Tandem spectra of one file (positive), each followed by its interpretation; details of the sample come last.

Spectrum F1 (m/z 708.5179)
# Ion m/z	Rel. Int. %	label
81.0702	8	C6H9+
83.0858	10	C6H11+
85.1013	6	C6H13+
95.0857	12	C7H11+
97.1012	9	C7H13+
109.1014	8	C8H13+
111.1169	3
123.1169	5	C9H15+
313.2739	5	C19H37O3+
327.2892	5	C20H39O3+
567.4989	100	C35H67O5+
-> Ion formula C37H75NO9P+; adduct and structure open. Class: Glycerophospholipids. (p = 0.96). Eluted at 211 s.

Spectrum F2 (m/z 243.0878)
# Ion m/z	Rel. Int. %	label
172.0871	14	C10H10N3+
174.1027	1
190.0980	1
197.0111	1
198.0663	2	C11H8N3O+
200.0820	4	C11H10N3O+
216.0771	13	C11H10N3O2+
218.0931	1
243.0878	100	C12H11N4O2+ precursor
-> lumichrome, C12H10N4O2, [M+H]+, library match (level 2). SMILES O=c1[nH]c(=O)[nH]c2nc3cc(C)c(C)cc3nc12. (Organoheterocyclic compounds / Pteridines and derivatives). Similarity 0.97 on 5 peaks. Eluted at 165 s.

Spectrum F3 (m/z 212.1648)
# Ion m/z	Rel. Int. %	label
79.0545	5	C6H7+
81.0701	21	C6H9+
83.0858	29	C6H11+
86.0603	4	C4H8NO+
93.0700	20	C7H9+
95.0856	10	C7H11+
97.0649	9	C6H9O+
97.1013	5	C7H13+
100.0758	7	C5H10NO+
107.0857	17	C8H11+
109.1013	7	C8H13+
110.0966	4	C7H12N+
111.0806	10	C7H11O+
114.0915	7	C6H12NO+
121.1013	11	C9H13+
123.1168	3	C9H15+
124.1123	3	C8H14N+
125.1325	3	C9H17+
128.1072	3	C7H14NO+
135.1169	4	C10H15+
149.1327	53	C11H17+
159.1171	8	C12H15+
166.1592	73	C11H20N+
167.1433	20	C11H19O+
177.1276	4	C12H17O+
184.1698	12	C11H22NO+
194.1540	7	C12H20NO+
212.1647	100	C12H22NO2+ precursor
-> Ion formula C12H22NO2+; adduct and structure open. (p = 1.00). Eluted at 204 s.

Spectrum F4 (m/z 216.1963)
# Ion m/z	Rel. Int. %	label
79.0545	5	C6H7+
81.0701	30	C6H9+
83.0858	47	C6H11+
85.0650	7	C5H9O+
85.1014	4	C6H13+
86.0966	6	C5H12N+
93.0700	13	C7H9+
95.0856	19	C7H11+
97.0650	17	C6H9O+
97.1013	38	C7H13+
100.0759	7	C5H10NO+
107.0856	30	C8H11+
109.1013	8	C8H13+
111.0806	16	C7H11O+
114.0917	8	C6H12NO+
115.0756	4	C6H11O2+
121.1013	24	C9H13+
123.1168	8	C9H15+
125.0962	15
128.1069	5	C7H14NO+
135.1171	8	C10H15+
139.1119	8	C9H15O+
139.1483	4	C10H19+
163.1483	100	C12H19+
181.1589	60	C12H21O+
198.1854	28	C12H24NO+
199.1695	6	C12H23O2+
216.1964	12	C12H26NO2+ precursor
-> Ion formula C12H26NO2+; adduct and structure open. (p = 1.00). Eluted at 208 s.

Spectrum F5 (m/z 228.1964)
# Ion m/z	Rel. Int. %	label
79.0545	6	C6H7+
81.0701	41	C6H9+
83.0857	37	C6H11+
85.0649	5	C5H9O+
91.0543	7	C7H7+
93.0700	13	C7H9+
95.0857	100	C7H11+
97.0650	8	C6H9O+
97.1013	29	C7H13+
105.0699	5	C8H9+
107.0857	7	C8H11+
109.1013	65	C8H13+
111.0805	8	C7H11O+
111.1168	5	C8H15+
119.0857	17	C9H11+
121.1012	5	C9H13+
123.0804	5	C8H11O+
123.1169	9	C9H15+
133.1013	22	C10H13+
135.1167	5	C10H15+
137.0961	10
147.1168	12	C11H15+
149.1326	9	C11H17+
151.1483	14	C11H19+
175.1483	78	C13H19+
193.1590	32	C13H21O+
211.1697	13	C13H23O2+
228.1965	17	C13H26NO2+ precursor
-> Ion formula C13H26NO2+; adduct and structure open. Class: Fatty Acyls. (p = 1.00). Eluted at 246 s.

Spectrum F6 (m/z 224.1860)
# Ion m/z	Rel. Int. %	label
83.0858	6	C6H11+
89.0598	100	C4H9O2+ (*CCOCCO)
101.0962	16	C6H13O+ (*CCOCCCC)
107.0704	4	C4H11O3+ (*OCCOCCO)
133.0860	37
145.1225	17	C8H17O2+ (*CCOCCOCCCC)
151.0967	43	C6H15O4+ (*OCCOCCOCCO)
207.1593	49	C10H23O4+
-> Triethylene glycol monobutyl ether, CCCCOCCOCCOCCO; C10H22O4, [M+NH4]+. No standard was run. Class: Organooxygen compounds. (p = 0.96). Eluted at 165 s.
Possible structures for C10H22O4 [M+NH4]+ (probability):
Triethylene glycol monobutyl ether, CCCCOCCOCCOCCO 96%
other 4%

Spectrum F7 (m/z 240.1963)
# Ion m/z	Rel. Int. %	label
81.0701	16	C6H9+
83.0857	11	C6H11+
93.0700	10	C7H9+
95.0857	33	C7H11+
97.0649	4	C6H9O+
97.1012	13	C7H13+
107.0857	10	C8H11+
109.1015	10	C8H13+
110.0967	7	C7H12N+
111.0808	7	C7H11O+
121.1014	18	C9H13+
124.1121	10	C8H14N+
125.0961	5	C8H13O+
135.1168	11	C10H15+
138.0915	56	C8H12NO+
138.1275	11	C9H16N+
152.1438	7	C10H18N+
163.1484	6	C12H19+
166.0864	8
177.1640	20	C13H21+
187.1485	5	C14H19+
194.1542	5	C12H20NO+
194.1906	58	C13H24N+
195.1744	10	C13H23O+
204.1748	4	C14H22N+
212.2012	10	C13H26NO+
222.1860	8	C14H24NO+
240.1962	100	C14H26NO2+ precursor
-> Ion formula C14H26NO2+; adduct and structure open. (p = 1.00). Eluted at 244 s.

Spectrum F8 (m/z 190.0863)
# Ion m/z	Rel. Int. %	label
118.0652	21	C8H8N+
130.0653	100	C9H8N+
143.0732	2
144.0809	69	C10H10N+
160.0759	5	C10H10NO+
172.0759	35	C11H10NO+
190.0863	12	C11H12NO2+ precursor
-> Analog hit: Indolelactic acid | O=C(O)C(O)Cc1c[nH]c2ccccc12 | [M+H]+ | delta -15.9949 | -O. So [M+H]+ of C11H11NO2. Treat the relationship as a lead only. Eluted at 220 s.

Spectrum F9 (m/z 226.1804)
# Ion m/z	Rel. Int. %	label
79.0544	5	C6H7+
81.0701	21	C6H9+
83.0857	21	C6H11+
93.0700	8	C7H9+
95.0856	19	C7H11+
97.0649	6	C6H9O+
97.1013	12	C7H13+
100.0758	4	C5H10NO+
107.0856	14	C8H11+
109.1014	4	C8H13+
110.0966	4	C7H12N+
111.0806	7	C7H11O+
114.0915	4	C6H12NO+
121.1013	14	C9H13+
123.1169	3	C9H15+
124.1122	7	C8H14N+
125.0962	3	C8H13O+
131.0857	3	C10H11+
135.1169	4	C10H15+
138.1278	5	C9H16N+
163.1483	32	C12H19+
173.1326	9	C13H17+
180.1748	64	C12H22N+
181.1588	11	C12H21O+
190.1589	4	C13H20N+
198.1854	9
208.1698	8	C13H22NO+
226.1805	100	C13H24NO2+ precursor
-> Level 3: related to the [M+H-H2O]+ ion of Brassylic acid, O=C(O)CCCCCCCCCCCC(=O)O, with +HN -O (-0.9840 Da). That gives C13H24NO2+. Most simply O replaced by NH (such as acid to amide), position undetermined. The link is tentative. Eluted at 224 s.

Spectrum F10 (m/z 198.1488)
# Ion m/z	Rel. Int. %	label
79.0544	11	C6H7+
81.0701	13	C6H9+
83.0858	8	C6H11+
85.0650	9	C5H9O+
86.0601	5	C4H8NO+
93.0700	23	C7H9+
95.0857	23	C7H11+
97.0650	25	C6H9O+
100.0759	10	C5H10NO+
107.0857	26	C8H11+
109.1016	6	C8H13+
111.0807	8	C7H11O+
111.1168	12	C8H15+
113.0599	6	C6H9O2+
114.0913	10	C6H12NO+
119.0858	5	C9H11+
121.1014	24	C9H13+
135.1169	83	C10H15+
139.1117	4	C9H15O+
145.1017	10	C11H13+
152.1436	62	C10H18N+
153.1276	38	C10H17O+
163.1119	24	C11H15O+
170.1543	17	C10H20NO+
174.9848	4
180.1385	13	C11H18NO+
181.1225	34	C11H17O2+
198.1489	100	C11H20NO2+ precursor
-> Ion formula C11H20NO2+; adduct and structure open. (p = 1.00). Eluted at 183 s.
Possible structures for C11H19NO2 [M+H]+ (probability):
azacyclododecane-2,12-dione, O=C1CCCCCCCCCC(=O)N1 11%
other 89%

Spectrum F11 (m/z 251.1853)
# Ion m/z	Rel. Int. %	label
91.0542	5	C7H7+
92.0574	2
99.0805	5	C6H11O+
115.0755	3
117.0911	100	C6H13O2+
135.1018	4
175.1330	15	C9H19O3+
193.0837	14
193.1436	2
210.1464	5
251.1845	21	C12H27O5+ precursor
-> Likely formula C12H26O5 ([M+H]+, ion C12H27O5+). Class: Organooxygen compounds. (p = 0.98). Eluted at 144 s.
Possible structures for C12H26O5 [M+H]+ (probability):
CC(O)COCC(C)OC(C)COCC(C)O 29%
Tetrapropylene glycol, CC(O)COC(C)COC(C)COC(C)CO 18%
CC(O)COC(C)COCC(C)OCC(C)O 17%
1-[2-[2-(2-hydroxypropoxy)propoxy]propoxy]propan-2-ol, CC(O)COCC(C)OCC(C)OCC(C)O 9%
3-[3-[3-(3-hydroxypropoxy)propoxy]propoxy]propan-1-ol, OCCCOCCCOCCCOCCCO 9%
other 18%

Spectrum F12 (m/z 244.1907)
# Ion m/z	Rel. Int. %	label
81.0701	7	C6H9+
83.0857	7	C6H11+
93.0700	3
95.0856	6	C7H11+
97.0649	2
97.1012	4	C7H13+
107.0856	5	C8H11+
111.0805	2
121.1012	5	C9H13+
124.1122	2
163.1483	14	C12H19+
173.1326	4
180.1748	26	C12H22N+
181.1588	6	C12H21O+
198.1853	5	C12H24NO+
208.1696	7	C13H22NO+
226.1804	100	C13H24NO2+
-> Likely formula C13H25NO3 ([M+H]+, ion C13H26NO3+). Class: Fatty Acyls. (p = 0.99). Eluted at 225 s.
Possible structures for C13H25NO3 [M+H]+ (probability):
13-amino-13-oxotridecanoic acid, NC(=O)CCCCCCCCCCCC(=O)O (in silico) 21%
other 79%

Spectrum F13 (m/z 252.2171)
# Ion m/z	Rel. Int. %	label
85.1014	51	C6H13+
89.0599	100	C4H9O2+
104.1069	2
107.0703	5	C4H11O3+
129.1272	5	C8H17O+
133.0861	36	C6H13O3+
136.1122	5
137.1199	4
151.0967	68	C6H15O4+
164.1070	6
173.1541	8	C10H21O2+
235.1908	63	C12H27O4+
-> Likely formula C12H26O4 ([M+NH4]+, ion C12H30NO4+). Class: Organooxygen compounds. (p = 0.99). Eluted at 229 s.
Possible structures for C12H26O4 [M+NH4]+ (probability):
2-[2-(2-hexoxyethoxy)ethoxy]ethanol, CCCCCCOCCOCCOCCO 30%
2-[2-[2-(4-methylpentoxy)ethoxy]ethoxy]ethanol, CC(C)CCCOCCOCCOCCO 4%
other 66%

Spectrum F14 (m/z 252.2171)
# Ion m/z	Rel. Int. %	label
84.0810	64
89.0598	65	C4H9O2+
98.9840	3
101.0601	4
101.0961	7	C6H13O+
104.1072	8
107.0701	2
121.1013	3
133.0861	29	C6H13O3+
136.0620	3
136.1122	20
137.1202	21
139.0867	18
141.1025	7
145.1228	14
151.0966	43	C6H15O4+
193.1200	6
193.1346	6
207.1594	100	C10H23O4+
209.1365	3
252.2181	22	C12H30NO4+ precursor
-> Ion formula C12H30NO4+; adduct and structure open. Class: Organooxygen compounds. (p = 0.97). Eluted at 164 s.

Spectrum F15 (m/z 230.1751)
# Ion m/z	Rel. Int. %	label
81.0701	3
83.0857	6	C6H11+
84.0810	18	C5H10N+
86.0603	6	C4H8NO+
86.0967	18	C5H12N+
95.0857	3
97.0650	3
97.1014	3
111.0803	3
121.1013	3
128.1073	7	C7H14NO+
135.1166	3
138.0224	12
142.1231	7	C8H16NO+
158.1179	100	C8H16NO2+
177.1646	10
195.1747	6
230.1751	51	C12H24NO3+ precursor
-> Ion formula C12H24NO3+; adduct and structure open. (p = 1.00). Eluted at 227 s.

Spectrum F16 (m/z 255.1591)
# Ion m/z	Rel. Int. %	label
95.0856	4	C7H11+
109.1013	15	C8H13+
111.0813	2
125.0964	3
135.0805	3
137.0962	7	C9H13O+
139.0755	12	C8H11O2+
149.1327	10	C11H17+
151.1483	11	C11H19+
153.0908	3
167.1432	6	C11H19O+
175.1478	3
191.1432	4	C13H19O+
193.1589	4
195.1381	100	C12H19O2+
255.1575	16	C14H23O4+ precursor
-> Ion formula C14H23O4+; adduct and structure open. (p = 0.99). Eluted at 252 s.

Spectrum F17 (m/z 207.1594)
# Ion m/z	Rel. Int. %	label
83.0857	6	C6H11+
89.0598	100	C4H9O2+
101.0962	14	C6H13O+
107.0704	3
133.0860	16	C6H13O3+
145.1224	4
151.0967	10	C6H15O4+
-> Ion formula C10H23O4+; adduct and structure open. Class: Organooxygen compounds. (p = 1.00). Eluted at 164 s.

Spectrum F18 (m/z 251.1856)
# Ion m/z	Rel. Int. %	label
83.0857	4	C6H11+
89.0599	100	C4H9O2+ (*CCOCCO)
101.0962	12	C6H13O+ (*CCOCCCC)
107.0703	4	C4H11O3+ (*OCCOCCO)
133.0861	27	C6H13O3+ (*CCOCCOCCO)
145.1224	12	C8H17O2+ (*CCOCCOCCCC)
151.0969	3	C6H15O4+ (*OCCOCCOCCO)
177.1123	4	C8H17O4+ (*CCOCCOCCOCCO)
195.1229	9	C8H19O5+ (*OCCOCCOCCOCCO)
216.1315	5
251.1852	15	C12H27O5+ precursor
-> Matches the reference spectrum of Tetraethyleneglycol monobutyl ether. Formula C12H26O5, ion [M+H]+, structure CCCCOCCOCCOCCOCCO. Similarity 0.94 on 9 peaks. Eluted at 175 s.

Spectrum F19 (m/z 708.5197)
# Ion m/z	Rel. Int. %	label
81.0701	9	C6H9+
83.0857	10	C6H11+
85.1013	6	C6H13+
95.0857	13	C7H11+
97.1013	9	C7H13+
109.1014	9	C8H13+
111.1168	4	C8H15+
123.1169	4	C9H15+
137.1326	2
155.0106	2
239.2379	3
313.2738	8	C19H37O3+
315.2527	2
327.2905	4	C20H39O3+
567.4988	100	C35H67O5+
-> Ion formula C37H75NO9P+; adduct and structure open. Class: Glycerophospholipids. (p = 0.96). Eluted at 255 s.

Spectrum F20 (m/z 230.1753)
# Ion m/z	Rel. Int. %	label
81.0701	4	C6H9+
83.0857	7	C6H11+
93.0701	5	C7H9+
95.0858	2
107.0856	4	C8H11+
109.1012	3
111.0806	3
121.1013	6	C9H13+
137.0962	4	C9H13O+
149.1327	20	C11H17+
159.1171	3
166.1592	21	C11H20N+
167.1434	8	C11H19O+
177.1276	6	C12H17O+
184.1697	6	C11H22NO+
194.1541	6	C12H20NO+
195.1381	14	C12H19O2+
212.1647	100	C12H22NO2+
213.1489	3
-> Likely formula C12H23NO3 ([M+H]+, ion C12H24NO3+). Class: Fatty Acyls. (p = 0.98). Eluted at 205 s.
Possible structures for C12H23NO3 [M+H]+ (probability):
12-amino-12-oxododecanoic acid, NC(=O)CCCCCCCCCCC(=O)O (in silico) 21%
other 79%

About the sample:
Source: Amycolatopsis
Instrument: Q-Exactive
Preparation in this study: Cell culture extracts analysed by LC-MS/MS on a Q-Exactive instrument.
Study design: Non-targeted MS/MS profiling of extracts from Amycolatopsis cell cultures, with blank runs included.
Method: Q-Exactive LC-MS/MS
Material: cell culture extract
Title: Amycolatopsis Extracts
Accession: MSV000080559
